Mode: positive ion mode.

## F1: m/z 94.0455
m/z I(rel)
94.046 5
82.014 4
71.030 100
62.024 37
Not annotated. RT 15.8 min.

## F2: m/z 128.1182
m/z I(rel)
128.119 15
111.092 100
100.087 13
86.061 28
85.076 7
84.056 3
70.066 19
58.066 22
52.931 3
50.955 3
The ion is C6H14N3+. RT 15.5 min.
Ranked candidates for C6H13N3 [M+H]+: 3-(3-aminopropylamino)propanenitrile, N#CCCNCCCN 0.10; (2-methyl-1,4,5,6-tetrahydropyrimidin-6-yl)methanamine, CC1=NCCC(CN)N1 0.06; not listed 0.84
Peaks: m/z 128.119 C6H14N3+ precursor; m/z 111.092 C6H11N2+; m/z 100.087 C4H10N3+; m/z 85.076 C4H9N2+; m/z 70.066 C4H8N+; m/z 58.066 C3H8N+

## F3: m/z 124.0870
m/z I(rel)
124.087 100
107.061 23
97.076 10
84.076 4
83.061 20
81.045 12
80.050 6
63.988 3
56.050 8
The ion is C6H10N3+. RT 15.4 min.
Peaks: m/z 124.087 C6H10N3+ precursor; m/z 107.061 C6H7N2+; m/z 97.076 C5H9N2+; m/z 83.061 C4H7N2+; m/z 81.045 C4H5N2+; m/z 80.050 C5H6N+; m/z 56.050 C3H6N+

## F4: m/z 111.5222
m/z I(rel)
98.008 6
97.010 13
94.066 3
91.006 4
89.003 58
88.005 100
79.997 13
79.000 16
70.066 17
Unassigned. RT 15.8 min.

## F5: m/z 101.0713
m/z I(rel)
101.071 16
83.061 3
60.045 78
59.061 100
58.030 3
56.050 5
The ion is C4H9N2O+. RT 15.6 min.
Peaks: m/z 101.071 C4H9N2O+ precursor; m/z 60.045 C2H6NO+; m/z 59.061 C2H7N2+; m/z 56.050 C3H6N+

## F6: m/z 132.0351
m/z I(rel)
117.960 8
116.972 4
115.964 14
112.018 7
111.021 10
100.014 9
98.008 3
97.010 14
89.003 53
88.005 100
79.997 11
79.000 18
Unknown. RT 15.5 min.

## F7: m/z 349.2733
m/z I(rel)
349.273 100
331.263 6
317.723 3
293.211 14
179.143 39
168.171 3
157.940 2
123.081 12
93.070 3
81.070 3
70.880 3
The ion is C22H37O3+. Possibly formed in the source. RT 15.7 min.
Peaks: m/z 349.273 C22H37O3+ precursor; m/z 293.211 C18H29O3+; m/z 179.143 C12H19O+; m/z 123.081 C8H11O+; m/z 93.070 C7H9+; m/z 81.070 C6H9+

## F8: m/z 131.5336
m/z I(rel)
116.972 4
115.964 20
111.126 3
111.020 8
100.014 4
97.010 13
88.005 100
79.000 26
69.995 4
Not annotated. RT 15.8 min.

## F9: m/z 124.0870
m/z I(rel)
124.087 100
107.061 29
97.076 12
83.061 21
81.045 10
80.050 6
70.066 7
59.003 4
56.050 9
The ion is C6H10N3+. RT 15.8 min.
Peaks: m/z 124.087 C6H10N3+ precursor; m/z 107.061 C6H7N2+; m/z 97.076 C5H9N2+; m/z 83.061 C4H7N2+; m/z 81.045 C4H5N2+; m/z 80.050 C5H6N+; m/z 70.066 C4H8N+; m/z 56.050 C3H6N+

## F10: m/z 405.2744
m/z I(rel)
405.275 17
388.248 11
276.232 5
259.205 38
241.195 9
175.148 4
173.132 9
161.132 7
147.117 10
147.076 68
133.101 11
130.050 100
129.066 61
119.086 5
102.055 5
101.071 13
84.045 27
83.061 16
Level 3: related to the [M+H]+ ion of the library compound, CCCCCCCCCCCC(=O)NC(CCC(N)=O)C(=O)O, with +C6H4 (+76.0313 Da). That gives C23H36N2O4 ([M+H]+). Treat the relationship as a lead only. RT 15.6 min.
Peaks: m/z 405.275 C23H37N2O4+ precursor; m/z 276.232 C18H30NO+; m/z 173.132 C13H17+; m/z 161.132 C12H17+; m/z 147.117 C11H15+; m/z 147.076 C5H11N2O3+; m/z 133.101 C10H13+; m/z 130.050 C5H8NO3+; m/z 129.066 C5H9N2O2+; m/z 102.055 C4H8NO2+; m/z 101.071 C4H9N2O+; m/z 84.045 C4H6NO+; m/z 83.061 C4H7N2+

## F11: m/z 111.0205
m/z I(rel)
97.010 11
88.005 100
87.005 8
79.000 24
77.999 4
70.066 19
Not annotated. RT 15.9 min.

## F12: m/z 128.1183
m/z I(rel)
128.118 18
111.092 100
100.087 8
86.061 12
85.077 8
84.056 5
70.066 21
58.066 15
The ion is C6H14N3+. RT 15.9 min.
Ranked candidates for C6H13N3 [M+H]+: (2-methyl-1,4,5,6-tetrahydropyrimidin-6-yl)methanamine, CC1=NCCC(CN)N1 0.12; 3-(3-aminopropylamino)propanenitrile, N#CCCNCCCN 0.06; not listed 0.82
Peaks: m/z 128.118 C6H14N3+ precursor; m/z 111.092 C6H11N2+; m/z 100.087 C4H10N3+; m/z 85.077 C4H9N2+; m/z 84.056 C3H6N3+; m/z 70.066 C4H8N+; m/z 58.066 C3H8N+

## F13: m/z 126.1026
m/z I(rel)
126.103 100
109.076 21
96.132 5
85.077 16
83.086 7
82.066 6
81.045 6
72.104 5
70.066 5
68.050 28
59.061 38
The ion is C6H12N3+. RT 15.8 min.
Peaks: m/z 126.103 C6H12N3+ precursor; m/z 109.076 C6H9N2+; m/z 85.077 C4H9N2+; m/z 82.066 C5H8N+; m/z 81.045 C4H5N2+; m/z 70.066 C4H8N+; m/z 68.050 C4H6N+; m/z 59.061 C2H7N2+

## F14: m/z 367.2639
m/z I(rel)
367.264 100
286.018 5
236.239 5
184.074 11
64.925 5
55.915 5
No confident match or formula. RT 15.7 min.

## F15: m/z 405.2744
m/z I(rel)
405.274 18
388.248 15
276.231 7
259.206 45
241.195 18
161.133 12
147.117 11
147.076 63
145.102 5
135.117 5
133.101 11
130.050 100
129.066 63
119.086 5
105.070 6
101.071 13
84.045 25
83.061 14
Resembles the [M+H]+ spectrum of a known compound (CCCCCCCCCCCC(=O)NC(CCC(N)=O)C(=O)O, m/z 329.2435); the precursor differs by +C6H4. So [M+H]+ of C23H36N2O4. The scaffold is a hypothesis. RT 15.8 min.
Peaks: m/z 405.274 C23H37N2O4+ precursor; m/z 388.248 C23H34NO4+; m/z 259.206 C18H27O+; m/z 161.133 C12H17+; m/z 147.117 C11H15+; m/z 147.076 C5H11N2O3+; m/z 145.102 C11H13+; m/z 133.101 C10H13+; m/z 130.050 C5H8NO3+; m/z 129.066 C5H9N2O2+; m/z 101.071 C4H9N2O+; m/z 84.045 C4H6NO+; m/z 83.061 C4H7N2+

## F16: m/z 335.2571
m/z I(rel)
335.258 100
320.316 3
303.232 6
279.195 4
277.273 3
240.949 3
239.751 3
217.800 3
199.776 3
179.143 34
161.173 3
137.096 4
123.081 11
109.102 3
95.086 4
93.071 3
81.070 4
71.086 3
The ion is C21H35O3+. RT 15.8 min.
Peaks: m/z 335.258 C21H35O3+ precursor; m/z 303.232 C20H31O2+; m/z 179.143 C12H19O+; m/z 137.096 C9H13O+; m/z 123.081 C8H11O+; m/z 109.102 C8H13+; m/z 95.086 C7H11+; m/z 93.071 C7H9+; m/z 81.070 C6H9+; m/z 71.086 C5H11+

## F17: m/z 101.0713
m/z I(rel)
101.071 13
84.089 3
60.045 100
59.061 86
The ion is C4H9N2O+. RT 15.4 min.
Peaks: m/z 101.071 C4H9N2O+ precursor; m/z 60.045 C2H6NO+; m/z 59.061 C2H7N2+

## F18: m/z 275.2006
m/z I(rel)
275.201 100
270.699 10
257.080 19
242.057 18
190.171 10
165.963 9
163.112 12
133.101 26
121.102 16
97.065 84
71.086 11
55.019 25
The ion is C18H27O2+. RT 15.6 min.
Ranked candidates for C18H26O2 [M+H]+: CC12CCC(=O)C=C1C1(C)CCC(=O)C(C)(C)C1CC2 0.22; CC12CCC3C(CCC4=CC(=O)CCC43C)C1CCO2 0.14; CC1CC2(C)CCC(=O)C=C2C2(C)CCC(=O)C(C)C12 0.10; CC12CCOC1C1CCC3=CC(=O)CCC3(C)C1CC2 0.09; CC12CCC(=O)C=C1CC1C2CCC2(C)C(O)CCC12 0.07; not listed 0.38
Peaks: m/z 275.201 C18H27O2+ precursor; m/z 163.112 C11H15O+; m/z 133.101 C10H13+; m/z 121.102 C9H13+; m/z 97.065 C6H9O+; m/z 71.086 C5H11+; m/z 55.019 C3H3O+

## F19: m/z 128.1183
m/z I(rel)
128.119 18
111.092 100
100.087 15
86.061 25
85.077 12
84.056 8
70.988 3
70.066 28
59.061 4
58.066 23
The ion is C6H14N3+. RT 15.4 min.
Ranked candidates for C6H13N3 [M+H]+: 3-(3-aminopropylamino)propanenitrile, N#CCCNCCCN 0.10; (2-methyl-1,4,5,6-tetrahydropyrimidin-6-yl)methanamine, CC1=NCCC(CN)N1 0.06; not listed 0.84
Peaks: m/z 128.119 C6H14N3+ precursor; m/z 111.092 C6H11N2+; m/z 100.087 C4H10N3+; m/z 85.077 C4H9N2+; m/z 84.056 C3H6N3+; m/z 70.066 C4H8N+; m/z 58.066 C3H8N+

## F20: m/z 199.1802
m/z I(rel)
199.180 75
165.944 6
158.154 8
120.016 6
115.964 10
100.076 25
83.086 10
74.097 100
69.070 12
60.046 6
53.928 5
Ion C11H23N2O+, likely [M+H]+ of C11H22N2O; structure open. RT 15.7 min.
Ranked candidates for C11H22N2O [M+H]+: 3-cyclohexyl-1,1-diethylurea, CCN(CC)C(=O)NC1CCCCC1 0.20; not listed 0.80
Peaks: m/z 199.180 C11H23N2O+ precursor; m/z 158.154 C9H20NO+; m/z 100.076 C5H10NO+; m/z 83.086 C6H11+; m/z 74.097 C4H12N+; m/z 69.070 C5H9+

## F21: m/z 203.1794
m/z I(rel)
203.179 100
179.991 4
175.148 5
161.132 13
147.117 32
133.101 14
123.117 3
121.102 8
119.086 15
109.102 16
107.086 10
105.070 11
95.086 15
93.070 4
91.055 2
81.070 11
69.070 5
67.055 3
The ion is C15H23+. RT 15.7 min.
Peaks: m/z 203.179 C15H23+ precursor; m/z 175.148 C13H19+; m/z 161.132 C12H17+; m/z 147.117 C11H15+; m/z 133.101 C10H13+; m/z 123.117 C9H15+; m/z 121.102 C9H13+; m/z 119.086 C9H11+; m/z 109.102 C8H13+; m/z 107.086 C8H11+; m/z 105.070 C8H9+; m/z 95.086 C7H11+; m/z 93.070 C7H9+; m/z 91.055 C7H7+; m/z 81.070 C6H9+; m/z 69.070 C5H9+; m/z 67.055 C5H7+

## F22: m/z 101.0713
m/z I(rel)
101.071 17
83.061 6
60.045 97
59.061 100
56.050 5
The ion is C4H9N2O+. RT 15.7 min.
Peaks: m/z 101.071 C4H9N2O+ precursor; m/z 83.061 C4H7N2+; m/z 60.045 C2H6NO+; m/z 59.061 C2H7N2+; m/z 56.050 C3H6N+

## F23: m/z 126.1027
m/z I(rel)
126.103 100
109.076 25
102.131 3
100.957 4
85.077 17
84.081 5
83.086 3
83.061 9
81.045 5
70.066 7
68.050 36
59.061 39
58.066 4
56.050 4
The ion is C6H12N3+. RT 16.0 min.
Peaks: m/z 126.103 C6H12N3+ precursor; m/z 109.076 C6H9N2+; m/z 85.077 C4H9N2+; m/z 84.081 C5H10N+; m/z 83.061 C4H7N2+; m/z 81.045 C4H5N2+; m/z 70.066 C4H8N+; m/z 68.050 C4H6N+; m/z 59.061 C2H7N2+; m/z 58.066 C3H8N+; m/z 56.050 C3H6N+

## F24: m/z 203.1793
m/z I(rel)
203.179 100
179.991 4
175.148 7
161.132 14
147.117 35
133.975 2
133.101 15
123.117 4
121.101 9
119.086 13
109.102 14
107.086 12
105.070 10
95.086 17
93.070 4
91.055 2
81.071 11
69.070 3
The ion is C15H23+. RT 15.5 min.
Peaks: m/z 203.179 C15H23+ precursor; m/z 175.148 C13H19+; m/z 161.132 C12H17+; m/z 147.117 C11H15+; m/z 133.101 C10H13+; m/z 123.117 C9H15+; m/z 121.101 C9H13+; m/z 119.086 C9H11+; m/z 109.102 C8H13+; m/z 107.086 C8H11+; m/z 105.070 C8H9+; m/z 95.086 C7H11+; m/z 93.070 C7H9+; m/z 91.055 C7H7+; m/z 81.071 C6H9+; m/z 69.070 C5H9+

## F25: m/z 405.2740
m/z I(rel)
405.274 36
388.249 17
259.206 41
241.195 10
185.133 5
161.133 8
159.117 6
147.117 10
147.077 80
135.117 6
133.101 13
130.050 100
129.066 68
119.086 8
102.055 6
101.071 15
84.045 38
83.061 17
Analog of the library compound (CCCCCCCCCCCC(=O)NC(CCC(N)=O)C(=O)O); mass difference +76.0313, +C6H4. Ion C23H37N2O4+, neutral C23H36N2O4. Treat the relationship as a lead only. RT 16.0 min.
Peaks: m/z 405.274 C23H37N2O4+ precursor; m/z 388.249 C23H34NO4+; m/z 259.206 C18H27O+; m/z 185.133 C14H17+; m/z 161.133 C12H17+; m/z 159.117 C12H15+; m/z 147.117 C11H15+; m/z 147.077 C5H11N2O3+; m/z 133.101 C10H13+; m/z 130.050 C5H8NO3+; m/z 129.066 C5H9N2O2+; m/z 102.055 C4H8NO2+; m/z 101.071 C4H9N2O+; m/z 84.045 C4H6NO+; m/z 83.061 C4H7N2+

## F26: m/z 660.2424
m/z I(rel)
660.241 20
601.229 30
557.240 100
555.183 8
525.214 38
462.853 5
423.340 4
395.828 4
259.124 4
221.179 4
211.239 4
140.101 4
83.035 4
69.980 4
Unknown. RT 15.4 min.

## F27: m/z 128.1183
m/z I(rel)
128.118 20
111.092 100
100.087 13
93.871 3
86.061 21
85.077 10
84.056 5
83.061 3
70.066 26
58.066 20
The ion is C6H14N3+. RT 15.7 min.
Ranked candidates for C6H13N3 [M+H]+: 3-(3-aminopropylamino)propanenitrile, N#CCCNCCCN 0.10; (2-methyl-1,4,5,6-tetrahydropyrimidin-6-yl)methanamine, CC1=NCCC(CN)N1 0.06; not listed 0.84
Peaks: m/z 128.118 C6H14N3+ precursor; m/z 111.092 C6H11N2+; m/z 100.087 C4H10N3+; m/z 85.077 C4H9N2+; m/z 84.056 C3H6N3+; m/z 70.066 C4H8N+; m/z 58.066 C3H8N+

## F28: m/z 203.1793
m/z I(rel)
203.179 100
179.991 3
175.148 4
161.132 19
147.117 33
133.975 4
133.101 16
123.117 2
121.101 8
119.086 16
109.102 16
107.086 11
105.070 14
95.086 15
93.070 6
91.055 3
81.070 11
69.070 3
The ion is C15H23+. RT 15.8 min.
Peaks: m/z 203.179 C15H23+ precursor; m/z 175.148 C13H19+; m/z 161.132 C12H17+; m/z 147.117 C11H15+; m/z 133.101 C10H13+; m/z 123.117 C9H15+; m/z 121.101 C9H13+; m/z 119.086 C9H11+; m/z 109.102 C8H13+; m/z 107.086 C8H11+; m/z 105.070 C8H9+; m/z 95.086 C7H11+; m/z 93.070 C7H9+; m/z 91.055 C7H7+; m/z 81.070 C6H9+; m/z 69.070 C5H9+

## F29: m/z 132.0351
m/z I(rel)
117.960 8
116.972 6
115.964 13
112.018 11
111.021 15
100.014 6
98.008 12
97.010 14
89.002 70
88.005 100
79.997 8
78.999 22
Unassigned. RT 15.8 min.

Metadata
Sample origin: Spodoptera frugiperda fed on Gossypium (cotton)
Acquired on: Q Exactive
Preparation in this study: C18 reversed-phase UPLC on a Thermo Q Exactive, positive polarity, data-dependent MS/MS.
Material: larval midgut content
Method: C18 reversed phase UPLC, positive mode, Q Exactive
Title: Massive Cotton pos gutcontent faeces
Repository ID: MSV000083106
